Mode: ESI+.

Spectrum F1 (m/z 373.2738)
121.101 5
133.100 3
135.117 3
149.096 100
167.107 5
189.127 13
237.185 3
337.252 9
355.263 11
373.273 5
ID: Composition C24H37O3+; not identified further. RT = 357 s.
Fragment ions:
  121.101 C9H13+
  149.096 C10H13O+
  167.107 C10H15O2+
  189.127 C13H17O+ (C11H20O2 lost)
  337.252 C24H33O+ (2 H2O lost)
  355.263 C24H35O2+ (H2O lost)
  373.273 C24H37O3+ precursor

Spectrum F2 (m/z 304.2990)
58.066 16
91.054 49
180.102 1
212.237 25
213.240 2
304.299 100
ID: [M]+ of C21H38N: Benzododecinium, CCCCCCCCCCCC[N+](C)(C)Cc1ccccc1, or an isomer much like it. Likely class: Benzene and substituted derivatives. RT = 360 s.
Possible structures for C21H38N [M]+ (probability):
  Benzododecinium, CCCCCCCCCCCC[N+](C)(C)Cc1ccccc1: 0.97
  not listed: 0.03
Fragment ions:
  58.066 C3H8N+
  91.054 C7H7+
  212.237 C14H30N+ (C7H8 lost)
  304.299 C21H38N+ precursor

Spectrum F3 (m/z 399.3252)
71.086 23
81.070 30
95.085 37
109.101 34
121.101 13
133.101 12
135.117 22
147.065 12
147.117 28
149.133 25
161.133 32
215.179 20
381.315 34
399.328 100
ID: Composition C27H43O2+; not identified further. RT = 360 s.
Possible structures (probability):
  3-hydroxy-5-cholestenoic acid, CC(CCCC(C)C1CCC2C3CC=C4CC(O)CCC4(C)C3CCC12C)C(=O)O as [M+H-H2O]+: 0.43
  24-keto-25dehydrocholesterol, C=C(C)C(=O)CCC(C)C1CCC2C3CC=C4CC(O)CCC4(C)C3CCC12C as [M+H]+: 0.04
  CC(CCCC(C)C1CCC2C3C(O)CC4CC=CCC4(C)C3CCC12C)C(=O)O as [M+H-H2O]+: 0.04
  CC(CCC(C)C1CCC2C3CC=C4CC(O)CCC4(C)C3CCC12C)CC(=O)O as [M+H-H2O]+ (in silico): 0.03
  not listed: 0.46
Fragment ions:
  71.086 C5H11+
  81.070 C6H9+
  95.085 C7H11+
  109.101 C8H13+
  121.101 C9H13+
  133.101 C10H13+
  135.117 C10H15+
  147.117 C11H15+
  149.133 C11H17+
  161.133 C12H17+
  215.179 C16H23+ (C11H20O2 lost)
  381.315 C27H41O+ (H2O lost)
  399.328 C27H43O2+ precursor

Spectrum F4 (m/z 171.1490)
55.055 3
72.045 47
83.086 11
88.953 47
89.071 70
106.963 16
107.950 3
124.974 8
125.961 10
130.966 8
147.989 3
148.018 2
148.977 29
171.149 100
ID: Composition C9H19N2O+; not identified further. RT = 361 s.
Possible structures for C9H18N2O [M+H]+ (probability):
  3-Cyclohexyl-1,1-dimethylurea, CN(C)C(=O)NC1CCCCC1: 0.37
  not listed: 0.63
Fragment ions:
  55.055 C4H7+ (C5H12N2O lost)
  72.045 C3H6NO+ (C6H13N lost)
  83.086 C6H11+ (C3H8N2O lost)
  89.071 C3H9N2O+ (C6H10 lost)
  171.149 C9H19N2O+ precursor

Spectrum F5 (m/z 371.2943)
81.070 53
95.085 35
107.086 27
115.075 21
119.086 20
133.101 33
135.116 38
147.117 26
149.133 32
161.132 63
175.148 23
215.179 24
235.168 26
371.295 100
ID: Composition C25H39O2+; not identified further. Likely class: Steroids and steroid derivatives. RT = 362 s.
Fragment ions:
  81.070 C6H9+
  95.085 C7H11+
  107.086 C8H11+
  115.075 C6H11O2+
  119.086 C9H11+
  133.101 C10H13+
  135.116 C10H15+
  147.117 C11H15+
  149.133 C11H17+
  161.132 C12H17+
  175.148 C13H19+ (C12H20O2 lost)
  215.179 C16H23+ (C9H16O2 lost)
  235.168 C15H23O2+ (C10H16 lost)
  371.295 C25H39O2+ precursor

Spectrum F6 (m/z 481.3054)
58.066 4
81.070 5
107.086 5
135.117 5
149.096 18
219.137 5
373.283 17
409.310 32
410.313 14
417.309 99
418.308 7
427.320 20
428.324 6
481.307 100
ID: Unassigned. RT = 363 s

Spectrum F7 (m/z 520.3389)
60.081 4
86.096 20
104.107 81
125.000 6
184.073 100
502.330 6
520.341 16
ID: Lipid: LPC 18:2 (C26H50NO7P, [M+H]+). RT = 364 s.
Fragment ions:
  86.096 C5H12N+
  104.107 C5H14NO+
  125.000 C2H6O4P+
  184.073 C5H15NO4P+
  502.330 C26H49NO6P+ (H2O lost)
  520.341 C26H51NO7P+ precursor

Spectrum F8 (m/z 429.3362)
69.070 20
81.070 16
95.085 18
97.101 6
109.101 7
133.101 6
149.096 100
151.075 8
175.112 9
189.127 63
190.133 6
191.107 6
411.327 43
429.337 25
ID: Composition C28H45O3+; not identified further. RT = 367 s.
Fragment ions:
  69.070 C5H9+
  81.070 C6H9+
  95.085 C7H11+
  97.101 C7H13+
  109.101 C8H13+
  133.101 C10H13+
  149.096 C10H13O+
  151.075 C9H11O2+
  175.112 C12H15O+
  189.127 C13H17O+
  191.107 C12H15O2+
  411.327 C28H43O2+ (H2O lost)
  429.337 C28H45O3+ precursor

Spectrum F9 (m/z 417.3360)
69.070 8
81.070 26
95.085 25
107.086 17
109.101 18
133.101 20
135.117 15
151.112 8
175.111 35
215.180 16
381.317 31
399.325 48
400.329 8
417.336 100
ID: Likely formula C27H44O3 ([M+H]+, ion C27H45O3+). Likely class: Steroids and steroid derivatives. RT = 369 s.
Possible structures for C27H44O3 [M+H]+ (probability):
  3beta,26-dihydroxycholest-5-en-7-one, CC(CO)CCCC(C)C1CCC2C3C(=O)C=C4CC(O)CCC4(C)C3CCC12C: 0.11
  7-keto-25-hydroxycholesterol, CC(CCCC(C)(C)O)C1CCC2C3C(=O)C=C4CC(O)CCC4(C)C3CCC12C: 0.04
  CC(CCC(C)(C)O)C1CCC2C3C(=O)C=C4CC(C)(O)CCC4(C)C3CCC12C: 0.03
  not listed: 0.82
Fragment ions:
  69.070 C5H9+
  81.070 C6H9+
  95.085 C7H11+
  107.086 C8H11+
  109.101 C8H13+
  133.101 C10H13+
  135.117 C10H15+
  151.112 C10H15O+
  175.111 C12H15O+
  215.180 C16H23+
  381.317 C27H41O+ (2 H2O lost)
  399.325 C27H43O2+ (H2O lost)
  417.336 C27H45O3+ precursor

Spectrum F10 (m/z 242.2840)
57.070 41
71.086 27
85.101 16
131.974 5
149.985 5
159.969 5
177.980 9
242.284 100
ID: Composition C16H36N+; not identified further. RT = 375 s.
Fragment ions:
  57.070 C4H9+ (C12H27N lost)
  71.086 C5H11+ (C11H25N lost)
  85.101 C6H13+ (C10H23N lost)
  242.284 C16H36N+ precursor

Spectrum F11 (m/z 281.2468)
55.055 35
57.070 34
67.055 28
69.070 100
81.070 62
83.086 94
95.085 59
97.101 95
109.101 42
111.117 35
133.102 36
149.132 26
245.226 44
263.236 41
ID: Composition C18H33O2+; not identified further. Likely class: Fatty Acyls. RT = 384 s.
Fragment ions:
  55.055 C4H7+
  57.070 C4H9+
  67.055 C5H7+
  69.070 C5H9+
  81.070 C6H9+
  83.086 C6H11+ (C12H22O2 lost)
  95.085 C7H11+ (C11H22O2 lost)
  97.101 C7H13+ (C11H20O2 lost)
  109.101 C8H13+ (C10H20O2 lost)
  111.117 C8H15+ (C10H18O2 lost)
  133.102 C10H13+ (C8H20O2 lost)
  149.132 C11H17+ (C7H16O2 lost)
  245.226 C18H29+ (2 H2O lost)
  263.236 C18H31O+ (H2O lost)

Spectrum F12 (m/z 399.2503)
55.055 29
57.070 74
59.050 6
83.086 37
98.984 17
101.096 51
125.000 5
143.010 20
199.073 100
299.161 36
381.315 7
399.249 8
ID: [M+H]+ of C18H39O7P: Tri(butoxyethyl)phosphate, CCCCOCCOP(=O)(OCCOCCCC)OCCOCCCC. Likely class: Organic phosphoric acids and derivatives. RT = 385 s.
Possible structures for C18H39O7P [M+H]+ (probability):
  Tri(butoxyethyl)phosphate, CCCCOCCOP(=O)(OCCOCCCC)OCCOCCCC: 0.97
  not listed: 0.03
Fragment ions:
  55.055 C4H7+
  57.070 C4H9+
  59.050 C3H7O+
  83.086 C6H11+
  98.984 H4O4P+
  101.096 C6H13O+
  125.000 C2H6O4P+
  143.010 C2H8O5P+
  199.073 C6H16O5P+
  299.161 C12H28O6P+ (C6H12O lost)
  399.249 C18H40O7P+ precursor

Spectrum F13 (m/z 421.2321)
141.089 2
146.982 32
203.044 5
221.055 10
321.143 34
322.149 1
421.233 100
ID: Likely formula C18H39O7P ([M+Na]+, ion C18H39NaO7P+). RT = 385 s.
Possible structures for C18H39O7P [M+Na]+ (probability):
  Tri(butoxyethyl)phosphate, CCCCOCCOP(=O)(OCCOCCCC)OCCOCCCC: 0.17
  not listed: 0.83
Fragment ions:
  141.089 C6H14NaO2+
  146.982 C2H5NaO4P+
  203.044 C6H13NaO4P+
  221.055 C6H15NaO5P+
  321.143 C12H27NaO6P+ (C6H12O lost)
  421.233 C18H39NaO7P+ precursor

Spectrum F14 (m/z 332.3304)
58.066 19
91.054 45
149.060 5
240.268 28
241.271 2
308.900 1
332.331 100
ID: [M]+ of C23H42N: Benzyl-dimethyl-tetradecylammonium, CCCCCCCCCCCCCC[N+](C)(C)Cc1ccccc1, or an isomer much like it. Likely class: Benzene and substituted derivatives. RT = 395 s.
Possible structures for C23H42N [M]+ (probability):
  Benzyl-dimethyl-tetradecylammonium, CCCCCCCCCCCCCC[N+](C)(C)Cc1ccccc1: 0.95
  not listed: 0.05
Fragment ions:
  58.066 C3H8N+
  91.054 C7H7+
  240.268 C16H34N+ (C7H8 lost)
  332.331 C23H42N+ precursor

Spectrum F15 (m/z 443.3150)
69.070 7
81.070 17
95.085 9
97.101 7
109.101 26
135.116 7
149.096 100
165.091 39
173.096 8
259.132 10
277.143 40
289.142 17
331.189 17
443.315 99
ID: Composition C28H43O4+; not identified further. RT = 395 s.
Fragment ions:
  69.070 C5H9+
  81.070 C6H9+
  95.085 C7H11+
  97.101 C7H13+
  109.101 C8H13+
  135.116 C10H15+
  149.096 C10H13O+
  165.091 C10H13O2+
  173.096 C12H13O+
  259.132 C16H19O3+ (C12H24O lost)
  277.143 C16H21O4+ (C12H22 lost)
  289.142 C17H21O4+ (C11H22 lost)
  331.189 C20H27O4+ (C8H16 lost)
  443.315 C28H43O4+ precursor

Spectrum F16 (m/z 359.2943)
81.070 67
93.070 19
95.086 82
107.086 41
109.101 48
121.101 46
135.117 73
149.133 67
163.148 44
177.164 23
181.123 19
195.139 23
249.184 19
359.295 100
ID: Composition C24H39O2+; not identified further. RT = 398 s.
Fragment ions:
  81.070 C6H9+
  93.070 C7H9+
  95.086 C7H11+
  107.086 C8H11+
  109.101 C8H13+
  121.101 C9H13+
  135.117 C10H15+
  149.133 C11H17+
  163.148 C12H19+ (C12H20O2 lost)
  177.164 C13H21+ (C11H18O2 lost)
  181.123 C11H17O2+ (C13H22 lost)
  195.139 C12H19O2+ (C12H20 lost)
  249.184 C16H25O2+ (C8H14 lost)
  359.295 C24H39O2+ precursor

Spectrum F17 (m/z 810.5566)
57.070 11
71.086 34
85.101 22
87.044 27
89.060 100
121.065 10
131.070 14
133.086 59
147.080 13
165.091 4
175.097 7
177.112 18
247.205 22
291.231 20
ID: Likely formula C41H76O14 ([M+NH4]+, ion C41H80NO14+). RT = 400 s.
Possible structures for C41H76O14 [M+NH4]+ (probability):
  CCCCCCCCCc1ccc(OCCOCCOCCOCCOCCOCCOCCOCCOCCOCCOCCOCCOCCO)cc1: 0.46
  CCCCCCC(C)(C)c1ccc(OCCOCCOCCOCCOCCOCCOCCOCCOCCOCCOCCOCCOCCO)cc1: 0.07
  CCC(C)CCC(CC)c1ccc(OCCOCCOCCOCCOCCOCCOCCOCCOCCOCCOCCOCCOCCO)cc1: 0.05
  CCCCCC(C)(CC)c1ccc(OCCOCCOCCOCCOCCOCCOCCOCCOCCOCCOCCOCCOCCO)cc1: 0.04
  not listed: 0.38
Fragment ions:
  57.070 C4H9+
  71.086 C5H11+
  85.101 C6H13+
  87.044 C4H7O2+
  89.060 C4H9O2+
  121.065 C8H9O+
  131.070 C6H11O3+
  133.086 C6H13O3+
  147.080 C10H11O+
  175.097 C8H15O4+
  177.112 C8H17O4+
  247.205 C17H27O+
  291.231 C19H31O2+

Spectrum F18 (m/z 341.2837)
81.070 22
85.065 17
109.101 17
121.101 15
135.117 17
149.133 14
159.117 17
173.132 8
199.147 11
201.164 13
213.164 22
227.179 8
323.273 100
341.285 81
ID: Composition C24H37O+; not identified further. RT = 401 s.
Fragment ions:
  81.070 C6H9+
  85.065 C5H9O+
  109.101 C8H13+
  121.101 C9H13+
  135.117 C10H15+
  149.133 C11H17+ (C13H20O lost)
  159.117 C12H15+ (C12H22O lost)
  173.132 C13H17+ (C11H20O lost)
  201.164 C15H21+ (C9H16O lost)
  213.164 C16H21+ (C8H16O lost)
  227.179 C17H23+ (C7H14O lost)
  323.273 C24H35+ (H2O lost)
  341.285 C24H37O+ precursor

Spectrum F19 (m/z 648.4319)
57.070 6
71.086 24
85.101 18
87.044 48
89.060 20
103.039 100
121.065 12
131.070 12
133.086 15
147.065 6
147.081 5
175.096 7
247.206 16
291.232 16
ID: Likely formula C33H58O11 ([M+NH4]+, ion C33H62NO11+). Likely class: Phenol ethers. RT = 404 s.
Possible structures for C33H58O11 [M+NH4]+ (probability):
  CCCCCCCCCc1ccc(OCCOCCOCCOCCOCCOCCOCCOCCOCC(=O)O)cc1 (in silico): 0.11
  CCC(C)CCC(CC)c1ccc(OCCOCCOCCOCCOCCOCCOCCOCCOCC(=O)O)cc1: 0.05
  not listed: 0.84
Fragment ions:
  57.070 C4H9+
  71.086 C5H11+
  85.101 C6H13+
  87.044 C4H7O2+
  89.060 C4H9O2+
  103.039 C4H7O3+
  121.065 C8H9O+
  131.070 C6H11O3+
  133.086 C6H13O3+
  147.065 C6H11O4+
  147.081 C10H11O+
  175.096 C8H15O4+
  247.206 C17H27O+
  291.232 C19H31O2+

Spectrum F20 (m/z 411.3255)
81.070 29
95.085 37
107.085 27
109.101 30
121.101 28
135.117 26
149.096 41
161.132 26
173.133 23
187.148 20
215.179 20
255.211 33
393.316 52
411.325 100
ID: Composition C28H43O2+; not identified further. RT = 409 s.
Fragment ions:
  81.070 C6H9+
  95.085 C7H11+
  107.085 C8H11+
  109.101 C8H13+
  121.101 C9H13+
  135.117 C10H15+
  149.096 C10H13O+
  161.132 C12H17+
  173.133 C13H17+
  187.148 C14H19+
  215.179 C16H23+ (C12H20O2 lost)
  255.211 C19H27+ (C9H16O2 lost)
  393.316 C28H41O+ (H2O lost)
  411.325 C28H43O2+ precursor

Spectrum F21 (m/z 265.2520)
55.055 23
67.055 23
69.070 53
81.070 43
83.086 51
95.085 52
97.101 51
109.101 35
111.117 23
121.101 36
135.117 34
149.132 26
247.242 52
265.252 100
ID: [M+H-H2O]+ of FA 18:1, C18H34O2; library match, given at the level the spectrum supports. RT = 411 s.
Fragment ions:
  55.055 C4H7+
  67.055 C5H7+ (C13H26O lost)
  69.070 C5H9+ (C13H24O lost)
  81.070 C6H9+ (C12H24O lost)
  83.086 C6H11+ (C12H22O lost)
  95.085 C7H11+ (C11H22O lost)
  97.101 C7H13+ (C11H20O lost)
  109.101 C8H13+ (C10H20O lost)
  111.117 C8H15+ (C10H18O lost)
  121.101 C9H13+ (C9H20O lost)
  135.117 C10H15+ (C8H18O lost)
  149.132 C11H17+ (C7H16O lost)
  247.242 C18H31+ (H2O lost)
  265.252 C18H33O+ precursor

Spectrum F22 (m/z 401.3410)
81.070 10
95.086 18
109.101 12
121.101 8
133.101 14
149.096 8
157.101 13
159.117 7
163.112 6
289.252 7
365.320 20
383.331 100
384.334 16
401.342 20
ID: Composition C27H45O2+; not identified further. Likely class: Steroids and steroid derivatives. RT = 411 s.
Fragment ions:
  81.070 C6H9+
  95.086 C7H11+
  109.101 C8H13+
  121.101 C9H13+
  133.101 C10H13+
  149.096 C10H13O+
  157.101 C12H13+
  159.117 C12H15+
  163.112 C11H15O+
  289.252 C20H33O+ (C7H12O lost)
  365.320 C27H41+ (2 H2O lost)
  383.331 C27H43O+ (H2O lost)
  401.342 C27H45O2+ precursor

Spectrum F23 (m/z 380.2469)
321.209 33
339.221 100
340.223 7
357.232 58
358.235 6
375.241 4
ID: Unknown. RT = 412 s

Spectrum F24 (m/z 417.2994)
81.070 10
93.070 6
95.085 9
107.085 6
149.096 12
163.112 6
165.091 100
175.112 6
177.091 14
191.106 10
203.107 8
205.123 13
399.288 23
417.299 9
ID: Composition C26H41O4+; not identified further. Likely class: Prenol lipids. RT = 413 s.
Fragment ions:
  81.070 C6H9+
  93.070 C7H9+
  95.085 C7H11+
  107.085 C8H11+
  149.096 C10H13O+
  163.112 C11H15O+
  165.091 C10H13O2+
  175.112 C12H15O+
  177.091 C11H13O2+
  191.106 C12H15O2+
  203.107 C13H15O2+
  205.123 C13H17O2+
  399.288 C26H39O3+ (H2O lost)
  417.299 C26H41O4+ precursor

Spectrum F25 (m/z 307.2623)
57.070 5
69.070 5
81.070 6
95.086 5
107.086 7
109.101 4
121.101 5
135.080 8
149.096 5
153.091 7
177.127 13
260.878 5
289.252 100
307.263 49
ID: Likely formula C20H34O2 ([M+H]+, ion C20H35O2+). RT = 418 s.
Fragment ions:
  57.070 C4H9+
  69.070 C5H9+
  81.070 C6H9+
  95.086 C7H11+
  107.086 C8H11+
  109.101 C8H13+ (C12H22O2 lost)
  121.101 C9H13+ (C11H22O2 lost)
  135.080 C9H11O+ (C11H24O lost)
  149.096 C10H13O+ (C10H22O lost)
  153.091 C9H13O2+ (C11H22 lost)
  177.127 C12H17O+ (C8H18O lost)
  289.252 C20H33O+ (H2O lost)
  307.263 C20H35O2+ precursor

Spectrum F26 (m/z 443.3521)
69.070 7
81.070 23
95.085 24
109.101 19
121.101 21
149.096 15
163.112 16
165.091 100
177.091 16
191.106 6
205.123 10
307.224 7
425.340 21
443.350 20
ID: Composition C29H47O3+; not identified further. Likely class: Prenol lipids. RT = 420 s.
Fragment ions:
  69.070 C5H9+
  81.070 C6H9+
  95.085 C7H11+
  109.101 C8H13+
  121.101 C9H13+
  149.096 C10H13O+
  163.112 C11H15O+
  165.091 C10H13O2+
  177.091 C11H13O2+
  191.106 C12H15O2+
  205.123 C13H17O2+
  425.340 C29H45O2+ (H2O lost)
  443.350 C29H47O3+ precursor

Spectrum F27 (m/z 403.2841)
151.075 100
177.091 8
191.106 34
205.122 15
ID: Composition C25H39O4+; not identified further. RT = 421 s.
Fragment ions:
  151.075 C9H11O2+
  177.091 C11H13O2+
  191.106 C12H15O2+
  205.122 C13H17O2+ (C12H22O2 lost)

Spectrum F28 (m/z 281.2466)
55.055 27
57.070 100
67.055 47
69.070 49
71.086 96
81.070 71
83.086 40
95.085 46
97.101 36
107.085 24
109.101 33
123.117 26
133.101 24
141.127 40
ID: Composition C18H33O2+; not identified further. Likely class: Fatty Acyls. RT = 422 s.
Possible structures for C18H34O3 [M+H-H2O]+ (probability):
  10-Oxooctadecanoic acid, CCCCCCCCC(=O)CCCCCCCCC(=O)O: 0.30
  FA 18:1+1O, CCCCCCCCC1OC1CCCCCCCC(=O)O: 0.03
  not listed: 0.67
Fragment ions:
  55.055 C4H7+
  57.070 C4H9+
  67.055 C5H7+
  69.070 C5H9+
  71.086 C5H11+
  81.070 C6H9+
  83.086 C6H11+ (C12H22O2 lost)
  95.085 C7H11+ (C11H22O2 lost)
  97.101 C7H13+ (C11H20O2 lost)
  107.085 C8H11+ (C10H22O2 lost)
  109.101 C8H13+ (C10H20O2 lost)
  123.117 C9H15+ (C9H18O2 lost)
  133.101 C10H13+ (C8H20O2 lost)
  141.127 C9H17O+ (C9H16O lost)

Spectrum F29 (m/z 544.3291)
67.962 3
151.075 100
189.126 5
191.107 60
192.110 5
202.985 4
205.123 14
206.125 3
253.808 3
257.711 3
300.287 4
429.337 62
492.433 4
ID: Likely formula C28H46O7S ([M+NH4]+, ion C28H50NO7S+). Likely class: Prenol lipids. RT = 428 s.
Possible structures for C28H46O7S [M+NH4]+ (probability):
  Cc1c(OS(=O)(=O)O)cc2c(c1C)OC(C)(CCCC(C)CCCC(C)CCCC(C)C(=O)O)CC2 (in silico): 0.20
  Cc1c(OS(=O)(=O)O)cc2c(c1C)OC(C)(CCCCC(C)CCC(C)CCCC(C)C(=O)O)CC2: 0.03
  not listed: 0.77
Fragment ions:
  151.075 C9H11O2+
  189.126 C13H17O+
  191.107 C12H15O2+
  205.123 C13H17O2+

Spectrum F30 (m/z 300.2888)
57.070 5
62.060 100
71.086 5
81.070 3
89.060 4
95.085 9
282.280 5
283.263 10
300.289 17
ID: C18H37NO2, seen as [M+H]+. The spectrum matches Palmitoylethanolamide, CCCCCCCCCCCCCCCC(=O)NCCO (MSI level 2). The spectrum does not place double bonds or branches. RT = 430 s.
Fragment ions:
  57.070 C4H9+
  62.060 C2H8NO+
  71.086 C5H11+
  81.070 C6H9+
  95.085 C7H11+
  282.280 C18H36NO+ (H2O lost)
  283.263 C18H35O2+ (NH3 lost)
  300.289 C18H38NO2+ precursor

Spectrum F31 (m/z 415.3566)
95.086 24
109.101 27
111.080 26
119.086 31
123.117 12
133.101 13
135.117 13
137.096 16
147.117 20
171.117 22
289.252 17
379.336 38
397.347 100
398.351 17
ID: Likely formula C28H46O2 ([M+H]+, ion C28H47O2+). Likely class: Steroids and steroid derivatives. RT = 435 s.
Fragment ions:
  95.086 C7H11+
  109.101 C8H13+
  111.080 C7H11O+
  119.086 C9H11+
  123.117 C9H15+
  133.101 C10H13+
  135.117 C10H15+
  137.096 C9H13O+
  147.117 C11H15+
  171.117 C13H15+
  289.252 C20H33O+ (C8H14O lost)
  379.336 C28H43+ (2 H2O lost)
  397.347 C28H45O+ (H2O lost)

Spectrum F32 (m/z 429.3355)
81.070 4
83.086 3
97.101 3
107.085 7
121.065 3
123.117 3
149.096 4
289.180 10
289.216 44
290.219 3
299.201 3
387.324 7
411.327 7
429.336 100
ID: Composition C28H45O3+; not identified further. RT = 438 s.
Fragment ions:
  81.070 C6H9+
  83.086 C6H11+
  97.101 C7H13+
  107.085 C8H11+
  121.065 C8H9O+
  123.117 C9H15+
  149.096 C10H13O+
  289.180 C18H25O3+ (C10H20 lost)
  289.216 C19H29O2+ (C9H16O lost)
  299.201 C20H27O2+ (C8H18O lost)
  387.324 C26H43O2+ (C2H2O lost)
  411.327 C28H43O2+ (H2O lost)
  429.336 C28H45O3+ precursor

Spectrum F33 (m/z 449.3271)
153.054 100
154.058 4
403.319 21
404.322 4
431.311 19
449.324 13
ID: Composition C27H45O5+; not identified further. RT = 447 s.
Fragment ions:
  153.054 C8H9O3+
  403.319 C26H43O3+ (CH2O2 lost)
  449.324 C27H45O5+ precursor

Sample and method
Source: Rattus norvegicus
Acquired on: maXis
Study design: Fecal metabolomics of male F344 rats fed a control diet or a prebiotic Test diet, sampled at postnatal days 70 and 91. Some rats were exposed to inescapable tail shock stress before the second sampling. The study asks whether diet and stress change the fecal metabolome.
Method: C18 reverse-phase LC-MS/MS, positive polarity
Material: feces
Data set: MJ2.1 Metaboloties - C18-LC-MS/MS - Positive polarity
Keywords: MJ2.1 metabolites
